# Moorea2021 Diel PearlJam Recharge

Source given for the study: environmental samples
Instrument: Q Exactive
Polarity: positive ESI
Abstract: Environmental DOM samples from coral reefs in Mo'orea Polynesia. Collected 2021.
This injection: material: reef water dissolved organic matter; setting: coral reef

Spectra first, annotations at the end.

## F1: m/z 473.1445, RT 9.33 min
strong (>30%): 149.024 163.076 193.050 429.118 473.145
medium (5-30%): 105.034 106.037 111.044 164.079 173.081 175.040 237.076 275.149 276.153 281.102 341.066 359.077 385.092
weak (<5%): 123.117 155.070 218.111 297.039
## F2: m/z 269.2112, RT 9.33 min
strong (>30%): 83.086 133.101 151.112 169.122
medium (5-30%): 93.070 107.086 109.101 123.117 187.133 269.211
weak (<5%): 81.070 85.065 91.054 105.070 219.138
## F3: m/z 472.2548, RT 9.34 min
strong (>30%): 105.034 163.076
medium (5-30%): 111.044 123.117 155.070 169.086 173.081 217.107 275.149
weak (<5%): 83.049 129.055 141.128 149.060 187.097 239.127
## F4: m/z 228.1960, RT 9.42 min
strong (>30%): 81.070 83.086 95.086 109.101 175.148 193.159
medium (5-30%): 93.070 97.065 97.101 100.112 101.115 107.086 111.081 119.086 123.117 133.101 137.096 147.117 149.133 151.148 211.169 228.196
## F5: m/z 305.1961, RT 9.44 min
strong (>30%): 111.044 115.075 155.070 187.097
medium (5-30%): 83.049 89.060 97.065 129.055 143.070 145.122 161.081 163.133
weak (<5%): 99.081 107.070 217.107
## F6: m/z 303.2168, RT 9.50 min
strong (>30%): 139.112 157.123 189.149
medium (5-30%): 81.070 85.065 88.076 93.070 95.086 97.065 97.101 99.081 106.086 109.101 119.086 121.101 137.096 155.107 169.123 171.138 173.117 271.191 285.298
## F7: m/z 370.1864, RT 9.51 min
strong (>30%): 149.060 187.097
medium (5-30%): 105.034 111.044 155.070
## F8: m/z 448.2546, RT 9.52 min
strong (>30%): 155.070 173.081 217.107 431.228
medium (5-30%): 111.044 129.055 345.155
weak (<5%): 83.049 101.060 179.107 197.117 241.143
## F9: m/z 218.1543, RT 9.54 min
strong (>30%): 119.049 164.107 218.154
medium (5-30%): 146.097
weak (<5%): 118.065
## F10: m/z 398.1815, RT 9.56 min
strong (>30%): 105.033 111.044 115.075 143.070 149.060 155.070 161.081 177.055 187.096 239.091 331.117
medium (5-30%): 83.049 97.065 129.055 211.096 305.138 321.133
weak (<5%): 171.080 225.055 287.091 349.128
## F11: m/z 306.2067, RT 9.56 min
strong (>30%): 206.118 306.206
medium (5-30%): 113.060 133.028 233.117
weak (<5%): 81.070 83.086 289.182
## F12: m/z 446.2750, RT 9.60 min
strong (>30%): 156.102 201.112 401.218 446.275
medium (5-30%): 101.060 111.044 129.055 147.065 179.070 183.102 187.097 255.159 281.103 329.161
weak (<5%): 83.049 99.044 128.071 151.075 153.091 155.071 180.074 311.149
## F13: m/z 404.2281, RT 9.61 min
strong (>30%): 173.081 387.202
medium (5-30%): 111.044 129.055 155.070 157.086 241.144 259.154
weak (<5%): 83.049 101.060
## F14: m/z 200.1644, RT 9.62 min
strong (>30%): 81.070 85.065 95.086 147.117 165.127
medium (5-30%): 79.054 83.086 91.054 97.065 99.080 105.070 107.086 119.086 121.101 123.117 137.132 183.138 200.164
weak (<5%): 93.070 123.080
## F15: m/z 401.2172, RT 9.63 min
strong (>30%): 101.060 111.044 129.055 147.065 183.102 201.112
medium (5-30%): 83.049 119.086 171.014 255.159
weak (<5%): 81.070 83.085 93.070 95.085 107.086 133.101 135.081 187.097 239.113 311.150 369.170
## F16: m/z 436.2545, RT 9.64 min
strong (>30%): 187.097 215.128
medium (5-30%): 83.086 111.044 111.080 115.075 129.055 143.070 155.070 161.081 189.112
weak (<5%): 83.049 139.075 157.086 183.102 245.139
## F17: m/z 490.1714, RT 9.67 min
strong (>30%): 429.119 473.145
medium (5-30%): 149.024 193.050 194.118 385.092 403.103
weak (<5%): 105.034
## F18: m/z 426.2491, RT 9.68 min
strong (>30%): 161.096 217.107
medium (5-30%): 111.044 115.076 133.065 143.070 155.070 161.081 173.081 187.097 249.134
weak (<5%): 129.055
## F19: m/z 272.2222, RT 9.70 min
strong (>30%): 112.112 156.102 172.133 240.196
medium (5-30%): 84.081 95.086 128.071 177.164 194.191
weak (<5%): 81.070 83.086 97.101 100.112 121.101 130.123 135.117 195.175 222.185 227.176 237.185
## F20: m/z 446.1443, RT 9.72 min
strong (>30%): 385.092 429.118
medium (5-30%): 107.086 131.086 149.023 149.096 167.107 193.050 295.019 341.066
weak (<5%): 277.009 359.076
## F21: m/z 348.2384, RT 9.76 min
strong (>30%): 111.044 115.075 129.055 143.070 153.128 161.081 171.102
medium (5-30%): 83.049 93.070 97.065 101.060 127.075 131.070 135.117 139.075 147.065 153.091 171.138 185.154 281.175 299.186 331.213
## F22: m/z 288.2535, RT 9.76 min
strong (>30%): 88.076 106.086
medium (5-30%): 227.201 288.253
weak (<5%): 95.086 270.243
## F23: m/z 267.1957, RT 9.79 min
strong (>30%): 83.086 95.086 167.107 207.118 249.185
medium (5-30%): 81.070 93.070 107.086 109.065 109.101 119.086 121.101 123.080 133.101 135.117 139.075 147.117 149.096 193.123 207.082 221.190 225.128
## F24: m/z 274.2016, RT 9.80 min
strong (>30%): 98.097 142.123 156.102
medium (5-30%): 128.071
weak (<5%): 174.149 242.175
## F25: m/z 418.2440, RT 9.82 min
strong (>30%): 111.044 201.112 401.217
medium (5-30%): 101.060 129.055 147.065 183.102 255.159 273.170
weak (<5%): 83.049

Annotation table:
F1 (473.1445): Ion formula C24H25O10+; adduct and structure open. Likely class: Carboxylic acids and derivatives.
Fragment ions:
- 105.034 C7H5O+
- 111.044 C6H7O2+
- 123.117 C9H15+
- 149.024 C8H5O3+
- 155.070 C8H11O3+
- 163.076 C10H11O2+
- 173.081 C8H13O4+
- 175.040 C10H7O3+
- 193.050 C10H9O4+
- 237.076 C12H13O5+
- 276.153 C20H20O+•
- 281.102 C14H17O6+ loss of C10H8O4
- 297.039 C16H9O6+ loss of C8H16O4
- 341.066 C18H13O7+ loss of C6H12O3
- 359.077 C18H15O8+ loss of C6H10O2
- 385.092 C20H17O8+ loss of C4H8O2
- 429.118 C22H21O9+ loss of C2H4O
- 473.145 C24H25O10+ (precursor)
F2 (269.2112): Ion formula C16H29O3+; adduct and structure open.
Fragment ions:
- 83.086 C6H11+ loss of C10H18O3
- 93.070 C7H9+ loss of C9H20O3
- 107.086 C8H11+ loss of C8H18O3
- 109.101 C8H13+ loss of C8H16O3
- 123.117 C9H15+ loss of C7H14O3
- 133.101 C10H13+ loss of C6H16O3
- 151.112 C10H15O+ loss of C6H14O2
- 169.122 C10H17O2+ loss of C6H12O
- 187.133 C10H19O3+ loss of C6H10
- 269.211 C16H29O3+ (precursor)
F3 (472.2548): C23H38NO9+; most likely C23H34O9 as [M+NH4]+. No structure assigned. Likely class: Benzene and substituted derivatives.
Fragment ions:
- 105.034 C7H5O+
- 111.044 C6H7O2+
- 123.117 C9H15+
- 129.055 C6H9O3+
- 149.060 C9H9O2+
- 155.070 C8H11O3+
- 163.076 C10H11O2+
- 169.086 C9H13O3+
- 173.081 C8H13O4+
- 217.107 C10H17O5+
- 239.127 C13H19O4+
- 275.149 C13H23O6+ loss of C10H15NO3
F4 (228.1960): Ion formula C13H26NO2+; adduct and structure open. Likely class: Fatty Acyls.
Fragment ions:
- 81.070 C6H9+ loss of C7H17NO2
- 83.086 C6H11+ loss of C7H15NO2
- 93.070 C7H9+ loss of C6H17NO2
- 95.086 C7H11+ loss of C6H15NO2
- 97.065 C6H9O+ loss of C7H17NO
- 97.101 C7H13+ loss of C6H13NO2
- 100.112 C6H14N+ loss of C7H12O2
- 107.086 C8H11+ loss of C5H15NO2
- 109.101 C8H13+ loss of C5H13NO2
- 111.081 C7H11O+ loss of C6H15NO
- 119.086 C9H11+ loss of C4H15NO2
- 123.117 C9H15+ loss of C4H11NO2
- 133.101 C10H13+ loss of C3H13NO2
- 147.117 C11H15+ loss of C2H11NO2
- 149.133 C11H17+ loss of C2H9NO2
- 151.148 C11H19+ loss of C2H7NO2
- 175.148 C13H19+ loss of 2 H2O + NH3
- 193.159 C13H21O+ loss of H2O + NH3
- 211.169 C13H23O2+ loss of NH3
- 228.196 C13H26NO2+ (precursor)
F5 (305.1961): C15H29O6+; most likely C15H28O6 as [M+H]+. No structure assigned. Likely class: Fatty Acyls.
Fragment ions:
- 83.049 C5H7O+
- 89.060 C4H9O2+
- 97.065 C6H9O+
- 99.081 C6H11O+
- 111.044 C6H7O2+ loss of C9H22O4
- 115.075 C6H11O2+ loss of C9H18O4
- 129.055 C6H9O3+ loss of C9H20O3
- 143.070 C7H11O3+ loss of C8H18O3
- 145.122 C8H17O2+ loss of C7H12O4
- 155.070 C8H11O3+ loss of C7H18O3
- 161.081 C7H13O4+ loss of C8H16O2
- 163.133 C8H19O3+ loss of C7H10O3
- 187.097 C9H15O4+ loss of C6H14O2
- 217.107 C10H17O5+ loss of C5H12O
F6 (303.2168): C16H31O5+; most likely C16H30O5 as [M+H]+. No structure assigned.
Fragment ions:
- 81.070 C6H9+
- 85.065 C5H9O+
- 93.070 C7H9+
- 95.086 C7H11+
- 97.065 C6H9O+
- 97.101 C7H13+
- 99.081 C6H11O+
- 109.101 C8H13+ loss of C8H18O5
- 119.086 C9H11+ loss of C7H20O5
- 121.101 C9H13+ loss of C7H18O5
- 137.096 C9H13O+ loss of C7H18O4
- 139.112 C9H15O+ loss of C7H16O4
- 155.107 C9H15O2+ loss of C7H16O3
- 157.123 C9H17O2+ loss of C7H14O3
- 169.123 C10H17O2+ loss of C6H14O3
- 171.138 C10H19O2+ loss of C6H12O3
- 173.117 C9H17O3+ loss of C7H14O2
- 189.149 C10H21O3+ loss of C6H10O2
- 271.191 C15H27O4+ loss of CH4O
F7 (370.1864): C18H28NO7+; most likely C18H24O7 as [M+NH4]+. No structure assigned. Likely class: Benzene and substituted derivatives.
Fragment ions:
- 105.034 C7H5O+
- 111.044 C6H7O2+
- 149.060 C9H9O2+
- 155.070 C8H11O3+
- 187.097 C9H15O4+ loss of C9H13NO3
F8 (448.2546): C21H38NO9+; most likely C21H34O9 as [M+NH4]+. No structure assigned.
Fragment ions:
- 101.060 C5H9O2+
- 111.044 C6H7O2+
- 129.055 C6H9O3+
- 155.070 C8H11O3+
- 173.081 C8H13O4+
- 179.107 C11H15O2+
- 217.107 C10H17O5+
- 345.155 C16H25O8+ loss of C5H13NO
- 431.228 C21H35O9+ loss of NH3
F9 (218.1543): C14H20NO+; most likely C14H19NO as [M+H]+. No structure assigned.
Fragment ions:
- 118.065 C8H8N+ loss of C6H12O
- 119.049 C8H7O+ loss of C6H13N
- 146.097 C10H12N+ loss of C4H8O
- 164.107 C10H14NO+ loss of C4H6
- 218.154 C14H20NO+ (precursor)
F10 (398.1815): C19H28NO8+; most likely C19H24O8 as [M+NH4]+. No structure assigned.
Fragment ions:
- 83.049 C5H7O+
- 97.065 C6H9O+
- 105.033 C7H5O+
- 111.044 C6H7O2+
- 115.075 C6H11O2+
- 129.055 C6H9O3+
- 143.070 C7H11O3+
- 149.060 C9H9O2+
- 155.070 C8H11O3+
- 161.081 C7H13O4+
- 171.080 C12H11O+
- 177.055 C10H9O3+
- 187.096 C9H15O4+
- 211.096 C11H15O4+ loss of C8H13NO4
- 239.091 C12H15O5+ loss of C7H13NO3
- 305.138 C17H21O5+ loss of C2H7NO3
- 321.133 C17H21O6+ loss of C2H7NO2
- 331.117 C18H19O6+ loss of CH9NO2
- 349.128 C18H21O7+ loss of CH7NO
F11 (306.2067): Ion formula C18H28NO3+; adduct and structure open.
Fragment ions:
- 83.086 C6H11+
- 113.060 C6H9O2+ loss of C12H19NO
- 133.028 C8H5O2+ loss of C10H23NO
- 206.118 C12H16NO2+ loss of C6H12O
- 233.117 C14H17O3+ loss of C4H11N
- 306.206 C18H28NO3+ (precursor)
F12 (446.2750): Ion formula C22H40NO8+; adduct and structure open.
Fragment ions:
- 83.049 C5H7O+
- 99.044 C5H7O2+
- 101.060 C5H9O2+
- 111.044 C6H7O2+
- 129.055 C6H9O3+
- 147.065 C6H11O4+
- 151.075 C9H11O2+
- 153.091 C9H13O2+
- 155.071 C8H11O3+
- 156.102 C8H14NO2+
- 179.070 C10H11O3+
- 183.102 C10H15O3+
- 187.097 C9H15O4+
- 201.112 C10H17O4+
- 255.159 C14H23O4+ loss of C8H17NO4
- 329.161 C16H25O7+ loss of C6H15NO
- 401.218 C20H33O8+ loss of C2H7N
- 446.275 C22H40NO8+ (precursor)
F13 (404.2281): C19H34NO8+; most likely C19H30O8 as [M+NH4]+. No structure assigned. Likely class: Carboxylic acids and derivatives.
Possible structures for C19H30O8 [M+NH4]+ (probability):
- CC1(C)COC(=O)CCCCC(=O)OCCOC(=O)CCCCC(=O)OC1 (0.43)
- something else (0.57)
Fragment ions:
- 111.044 C6H7O2+
- 129.055 C6H9O3+
- 155.070 C8H11O3+
- 157.086 C8H13O3+
- 173.081 C8H13O4+
- 241.144 C13H21O4+ loss of C6H13NO4
- 259.154 C13H23O5+ loss of C6H11NO3
- 387.202 C19H31O8+ loss of NH3
F14 (200.1644): Ion formula C11H22NO2+; adduct and structure open.
Fragment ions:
- 79.054 C6H7+ loss of C5H15NO2
- 81.070 C6H9+ loss of C5H13NO2
- 83.086 C6H11+ loss of C5H11NO2
- 85.065 C5H9O+ loss of C6H13NO
- 91.054 C7H7+ loss of C4H15NO2
- 93.070 C7H9+ loss of C4H13NO2
- 95.086 C7H11+ loss of C4H11NO2
- 97.065 C6H9O+ loss of C5H13NO
- 99.080 C6H11O+ loss of C5H11NO
- 105.070 C8H9+ loss of C3H13NO2
- 107.086 C8H11+ loss of C3H11NO2
- 119.086 C9H11+ loss of C2H11NO2
- 121.101 C9H13+ loss of C2H9NO2
- 123.117 C9H15+ loss of C2H7NO2
- 137.132 C10H17+ loss of CH5NO2
- 147.117 C11H15+ loss of 2 H2O + NH3
- 165.127 C11H17O+ loss of H2O + NH3
- 183.138 C11H19O2+ loss of NH3
- 200.164 C11H22NO2+ (precursor)
F15 (401.2172): Ion formula C20H33O8+; adduct and structure open. Likely class: Carboxylic acids and derivatives.
Fragment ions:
- 83.049 C5H7O+
- 101.060 C5H9O2+
- 111.044 C6H7O2+
- 119.086 C9H11+
- 129.055 C6H9O3+
- 147.065 C6H11O4+
- 171.014 C3H7O8+
- 183.102 C10H15O3+
- 187.097 C9H15O4+
- 201.112 C10H17O4+
- 255.159 C14H23O4+ loss of C6H10O4
F16 (436.2545): C20H38NO9+; most likely C20H34O9 as [M+NH4]+. No structure assigned. Likely class: Carboxylic acids and derivatives.
Fragment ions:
- 83.086 C6H11+
- 111.044 C6H7O2+
- 111.080 C7H11O+
- 115.075 C6H11O2+
- 129.055 C6H9O3+
- 139.075 C8H11O2+
- 143.070 C7H11O3+
- 155.070 C8H11O3+
- 157.086 C8H13O3+
- 161.081 C7H13O4+
- 187.097 C9H15O4+
- 189.112 C9H17O4+
- 215.128 C11H19O4+
- 245.139 C12H21O5+ loss of C8H17NO4
F17 (490.1714): C24H28NO10+; most likely C24H24O10 as [M+NH4]+. No structure assigned. Likely class: Carboxylic acids and derivatives.
Possible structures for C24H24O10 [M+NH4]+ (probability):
- O=C1OCCOCCOC(=O)c2ccc(cc2)C(=O)OCCOCCOC(=O)c2ccc1cc2 (0.22)
- O=C1OCCOCCOC(=O)c2cccc(c2)C(=O)OCCOCCOC(=O)c2cccc1c2 (0.13)
- O=C1OCCOCCOC(=O)c2ccccc2C(=O)OCCOCCOC(=O)c2ccccc21 (0.05)
- something else (0.60)
Fragment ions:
- 149.024 C8H5O3+
- 193.050 C10H9O4+
- 194.118 C11H16NO2+
- 385.092 C20H17O8+ loss of C4H11NO2
- 403.103 C20H19O9+ loss of C4H9NO
- 429.119 C22H21O9+ loss of C2H7NO
- 473.145 C24H25O10+ loss of NH3
F18 (426.2491): C22H36NO7+; most likely C22H32O7 as [M+NH4]+. No structure assigned.
Fragment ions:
- 111.044 C6H7O2+
- 115.076 C6H11O2+
- 129.055 C6H9O3+
- 133.065 C9H9O+
- 143.070 C7H11O3+
- 155.070 C8H11O3+
- 161.081 C7H13O4+
- 161.096 C11H13O+
- 173.081 C8H13O4+
- 187.097 C9H15O4+
- 217.107 C10H17O5+
- 249.134 C11H21O6+ loss of C11H15NO
F19 (272.2222): Ion formula C15H30NO3+; adduct and structure open.
Fragment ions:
- 84.081 C5H10N+ loss of C10H20O3
- 95.086 C7H11+ loss of C8H19NO3
- 112.112 C7H14N+ loss of C8H16O3
- 121.101 C9H13+ loss of C6H17NO3
- 128.071 C6H10NO2+ loss of C9H20O
- 156.102 C8H14NO2+ loss of C7H16O
- 172.133 C9H18NO2+ loss of C6H12O
- 177.164 C13H21+ loss of C2H9NO3
- 194.191 C13H24N+ loss of C2H6O3
- 237.185 C15H25O2+ loss of H2O + NH3
- 240.196 C14H26NO2+ loss of CH4O
F20 (446.1443): C22H24NO9+; most likely C22H20O9 as [M+NH4]+. No structure assigned. Likely class: Carboxylic acids and derivatives.
Possible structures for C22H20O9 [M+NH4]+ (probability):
- O=C1OCCOCCOC(=O)c2ccc(cc2)C(=O)OCCOC(=O)c2ccc1cc2 (0.26)
- O=C1OCCOCCOC(=O)c2cccc(c2)C(=O)OCCOC(=O)c2cccc1c2 (0.12)
- O=C1OCCOCCOC(=O)c2ccccc2C(=O)OCCOC(=O)c2ccccc21 (0.09)
- something else (0.53)
Fragment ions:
- 107.086 C8H11+
- 131.086 C10H11+
- 149.023 C8H5O3+
- 149.096 C10H13O+
- 167.107 C10H15O2+
- 193.050 C10H9O4+
- 341.066 C18H13O7+ loss of C4H11NO2
- 359.076 C18H15O8+ loss of C4H9NO
- 385.092 C20H17O8+ loss of C2H7NO
- 429.118 C22H21O9+ loss of NH3
F21 (348.2384): C17H34NO6+; most likely C17H30O6 as [M+NH4]+. No structure assigned.
Fragment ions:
- 83.049 C5H7O+
- 93.070 C7H9+
- 97.065 C6H9O+
- 101.060 C5H9O2+
- 111.044 C6H7O2+
- 115.075 C6H11O2+
- 127.075 C7H11O2+
- 129.055 C6H9O3+
- 131.070 C6H11O3+
- 135.117 C10H15+
- 139.075 C8H11O2+
- 143.070 C7H11O3+
- 147.065 C6H11O4+
- 153.091 C9H13O2+ loss of C8H21NO4
- 153.128 C10H17O+ loss of C7H17NO5
- 161.081 C7H13O4+ loss of C10H21NO2
- 171.102 C9H15O3+ loss of C8H19NO3
- 171.138 C10H19O2+ loss of C7H15NO4
- 185.154 C11H21O2+ loss of C6H13NO4
- 281.175 C16H25O4+ loss of CH9NO2
- 299.186 C16H27O5+ loss of CH7NO
- 331.213 C17H31O6+ loss of NH3
F22 (288.2535): [M+H]+ of C16H33NO3: Lauryl diethanolamide, CCCCCCCCCCCC(=O)N(CCO)CCO, or an isomer much like it. Likely class: Fatty Acyls.
Fragment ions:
- 88.076 C4H10NO+
- 106.086 C4H12NO2+ loss of C12H22O
- 227.201 C14H27O2+ loss of C2H7NO
- 270.243 C16H32NO2+ loss of H2O
- 288.253 C16H34NO3+ (precursor)
F23 (267.1957): Ion formula C16H27O3+; adduct and structure open.
Fragment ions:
- 81.070 C6H9+ loss of C10H18O3
- 83.086 C6H11+ loss of C10H16O3
- 93.070 C7H9+ loss of C9H18O3
- 95.086 C7H11+ loss of C9H16O3
- 107.086 C8H11+ loss of C8H16O3
- 109.065 C7H9O+ loss of C9H18O2
- 109.101 C8H13+ loss of C8H14O3
- 119.086 C9H11+ loss of C7H16O3
- 121.101 C9H13+ loss of C7H14O3
- 123.080 C8H11O+ loss of C8H16O2
- 133.101 C10H13+ loss of C6H14O3
- 135.117 C10H15+ loss of C6H12O3
- 139.075 C8H11O2+ loss of C8H16O
- 147.117 C11H15+ loss of C5H12O3
- 149.096 C10H13O+ loss of C6H14O2
- 167.107 C10H15O2+ loss of C6H12O
- 193.123 C12H17O2+ loss of C4H10O
- 221.190 C15H25O+ loss of CH2O2
- 249.185 C16H25O2+ loss of H2O
F24 (274.2016): Ion formula C14H28NO4+; adduct and structure open.
Fragment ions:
- 98.097 C6H12N+ loss of C8H16O4
- 128.071 C6H10NO2+ loss of C8H18O2
- 142.123 C8H16NO+ loss of C6H12O3
- 156.102 C8H14NO2+ loss of C6H14O2
- 174.149 C9H20NO2+ loss of C5H8O2
- 242.175 C13H24NO3+ loss of CH4O
F25 (418.2440): Ion formula C20H36NO8+; adduct and structure open.
Fragment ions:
- 83.049 C5H7O+
- 101.060 C5H9O2+
- 111.044 C6H7O2+
- 129.055 C6H9O3+
- 147.065 C6H11O4+
- 183.102 C10H15O3+
- 201.112 C10H17O4+
- 255.159 C14H23O4+ loss of C6H13NO4
- 273.170 C14H25O5+ loss of C6H11NO3
- 401.217 C20H33O8+ loss of NH3
